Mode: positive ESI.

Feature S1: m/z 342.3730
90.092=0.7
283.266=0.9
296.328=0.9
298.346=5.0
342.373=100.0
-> Composition C22H48NO+; not identified further. Likely class: Organonitrogen compounds. (p = 0.94). Eluted at 8.8 min.
Peak assignments: 90.092: C4H12NO+; 296.328: C20H42N+ loss of C2H6O; 298.346: C20H44N+ loss of C2H4O; 342.373: C22H48NO+ precursor
Candidates for C22H48NO [M]+, with the chance of each: 2-hydroxyethyl-dimethyl-octadecylazanium, CCCCCCCCCCCCCCCCCC[N+](C)(C)CCO (0.43); 1-hydroxyethyl-dimethyl-octadecylazanium, CCCCCCCCCCCCCCCCCC[N+](C)(C)C(C)O (0.13); 2-hydroxyethyl-dimethyl-(16-methylheptadecyl)azanium, CC(C)CCCCCCCCCCCCCCC[N+](C)(C)CCO (0.04); 2-hydroxyethyl-dimethyl-(2-methylheptadecyl)azanium, CCCCCCCCCCCCCCCC(C)C[N+](C)(C)CCO (0.04); something else (0.36)

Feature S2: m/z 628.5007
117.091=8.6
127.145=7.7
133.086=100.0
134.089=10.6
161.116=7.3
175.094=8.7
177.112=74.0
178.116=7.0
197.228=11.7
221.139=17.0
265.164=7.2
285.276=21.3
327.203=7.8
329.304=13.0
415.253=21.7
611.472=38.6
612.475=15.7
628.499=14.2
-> C32H70NO10+; most likely C32H66O10 as [M+NH4]+. No structure assigned. Likely class: Organooxygen compounds. (p = 0.99). Eluted at 9.5 min.
Peak assignments: 117.091: C6H13O2+; 133.086: C6H13O3+; 161.116: C8H17O3+; 175.094: C8H15O4+; 177.112: C8H17O4+; 197.228: C14H29+; 221.139: C10H21O5+; 265.164: C12H25O6+; 285.276: C18H37O2+; 327.203: C14H31O8+; 329.304: C20H41O3+; 415.253: C18H39O10+; 611.472: C32H67O10+ loss of NH3; 628.499: C32H70NO10+ precursor
Candidates for C32H66O10 [M+NH4]+, with the chance of each: CCCCCCCCCCCCCCOCCOCCOCCOCCOCCOCCOCCOCCOCCO (0.49); something else (0.51)

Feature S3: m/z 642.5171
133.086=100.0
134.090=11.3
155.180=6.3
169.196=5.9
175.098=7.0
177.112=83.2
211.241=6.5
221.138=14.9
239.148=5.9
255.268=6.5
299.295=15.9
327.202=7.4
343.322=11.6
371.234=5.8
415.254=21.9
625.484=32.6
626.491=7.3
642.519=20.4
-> C33H72NO10+; most likely C33H68O10 as [M+NH4]+. No structure assigned. Likely class: Organooxygen compounds. (p = 0.99). Eluted at 10.0 min.
Peak assignments: 133.086: C6H13O3+; 155.180: C11H23+; 169.196: C12H25+; 175.098: C8H15O4+; 177.112: C8H17O4+; 211.241: C15H31+; 221.138: C10H21O5+; 239.148: C10H23O6+; 255.268: C17H35O+; 299.295: C19H39O2+; 327.202: C14H31O8+; 343.322: C21H43O3+; 415.254: C18H39O10+; 625.484: C33H69O10+ loss of NH3; 642.519: C33H72NO10+ precursor
Candidates for C33H68O10 [M+NH4]+, with the chance of each: CCCCCCCCCCCCCCCOCCOCCOCCOCCOCCOCCOCCOCCOCCO (0.45); something else (0.55)

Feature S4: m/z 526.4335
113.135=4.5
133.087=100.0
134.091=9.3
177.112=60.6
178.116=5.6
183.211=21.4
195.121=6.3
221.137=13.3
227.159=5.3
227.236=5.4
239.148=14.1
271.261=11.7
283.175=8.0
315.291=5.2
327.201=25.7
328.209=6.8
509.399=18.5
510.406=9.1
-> C27H60NO8+; most likely C27H56O8 as [M+NH4]+. No structure assigned. Likely class: Organooxygen compounds. (p = 0.99). Eluted at 9.2 min.
Peak assignments: 183.211: C13H27+; 195.121: C8H19O5+; 227.236: C15H31O+; 239.148: C10H23O6+; 271.261: C17H35O2+; 283.175: C12H27O7+; 327.201: C14H31O8+; 509.399: C27H57O8+ loss of NH3
Candidates for C27H56O8 [M+NH4]+, with the chance of each: CCCCCCCCCCCCCOCCOCCOCCOCCOCCOCCOCCO (0.23); CC(C)CCCCCCCCCCOCCOCCOCCOCCOCCOCCOCCO (0.15); something else (0.62)

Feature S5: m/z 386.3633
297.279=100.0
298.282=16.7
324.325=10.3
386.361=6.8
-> Composition C23H48NO3+; not identified further. Likely class: Fatty Acyls. (p = 0.91). Eluted at 8.6 min.
Peak assignments: 297.279: C19H37O2+ loss of C4H11NO; 324.325: C21H42NO+ loss of C2H6O2; 386.361: C23H48NO3+ precursor

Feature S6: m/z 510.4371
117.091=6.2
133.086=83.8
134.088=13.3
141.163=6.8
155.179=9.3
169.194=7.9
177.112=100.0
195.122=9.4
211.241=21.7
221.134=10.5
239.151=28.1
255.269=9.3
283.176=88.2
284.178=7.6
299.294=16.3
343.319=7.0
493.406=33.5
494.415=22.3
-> C27H60NO7+; most likely C27H56O7 as [M+NH4]+. No structure assigned. Likely class: Organooxygen compounds. (p = 0.95). Eluted at 10.1 min.
Peak assignments: 117.091: C6H13O2+; 141.163: C10H21+; 155.179: C11H23+; 169.194: C12H25+; 195.122: C8H19O5+; 211.241: C15H31+; 239.151: C10H23O6+; 255.269: C17H35O+; 283.176: C12H27O7+; 493.406: C27H57O7+ loss of NH3
Candidates for C27H56O7 [M+NH4]+, with the chance of each: CCCCCCCCCCCCCCCOCCOCCOCCOCCOCCOCCO (0.45); something else (0.55)

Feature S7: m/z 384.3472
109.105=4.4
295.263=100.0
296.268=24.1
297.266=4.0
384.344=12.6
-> Composition C23H46NO3+; not identified further. (p = 0.95). Eluted at 8.1 min.
Peak assignments: 295.263: C19H35O2+ loss of C4H11NO; 384.344: C23H46NO3+ precursor

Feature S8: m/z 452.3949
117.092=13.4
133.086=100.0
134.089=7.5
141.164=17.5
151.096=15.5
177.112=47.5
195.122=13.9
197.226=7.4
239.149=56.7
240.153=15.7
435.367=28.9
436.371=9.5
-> C24H54NO6+; most likely C24H50O6 as [M+NH4]+. No structure assigned. Likely class: Organooxygen compounds. (p = 0.92). Eluted at 9.7 min.
Peak assignments: 117.092: C6H13O2+; 141.164: C10H21+; 151.096: C6H15O4+; 195.122: C8H19O5+; 197.226: C14H29+; 239.149: C10H23O6+; 435.367: C24H51O6+ loss of NH3
Candidates for C24H50O6 [M+NH4]+, with the chance of each: CCCCCCCCCCCCCCOCCOCCOCCOCCOCCO (0.43); CCCCCCCCCCCCC(C)OCCOCCOCCOCCOCCO (in silico) (0.05); something else (0.52)

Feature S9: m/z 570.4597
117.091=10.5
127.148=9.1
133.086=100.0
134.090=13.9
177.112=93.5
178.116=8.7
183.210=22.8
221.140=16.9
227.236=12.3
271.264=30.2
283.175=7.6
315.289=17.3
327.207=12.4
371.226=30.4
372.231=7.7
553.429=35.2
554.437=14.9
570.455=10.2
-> C29H64NO9+; most likely C29H60O9 as [M+NH4]+. No structure assigned. Likely class: Organooxygen compounds. (p = 0.99). Eluted at 9.1 min.
Peak assignments: 117.091: C6H13O2+; 127.148: C9H19+; 133.086: C6H13O3+; 177.112: C8H17O4+; 183.210: C13H27+; 227.236: C15H31O+; 271.264: C17H35O2+; 283.175: C12H27O7+; 371.226: C16H35O9+; 553.429: C29H61O9+ loss of NH3; 570.455: C29H64NO9+ precursor
Candidates for C29H60O9 [M+NH4]+, with the chance of each: CCCCCCCCCCCCCOCCOCCOCCOCCOCCOCCOCCOCCO (0.28); CC(C)CCCCCCCCCCOCCOCCOCCOCCOCCOCCOCCOCCO (0.10); something else (0.62)

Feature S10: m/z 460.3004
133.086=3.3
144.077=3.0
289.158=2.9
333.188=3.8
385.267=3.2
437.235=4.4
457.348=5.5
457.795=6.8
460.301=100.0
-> No annotation. Eluted at 9.3 min.

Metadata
Study organism: Homo sapiens
Acquired on: maXis
Health: no asthma
Material: child mattress dust
Dataset: Mattress Dust
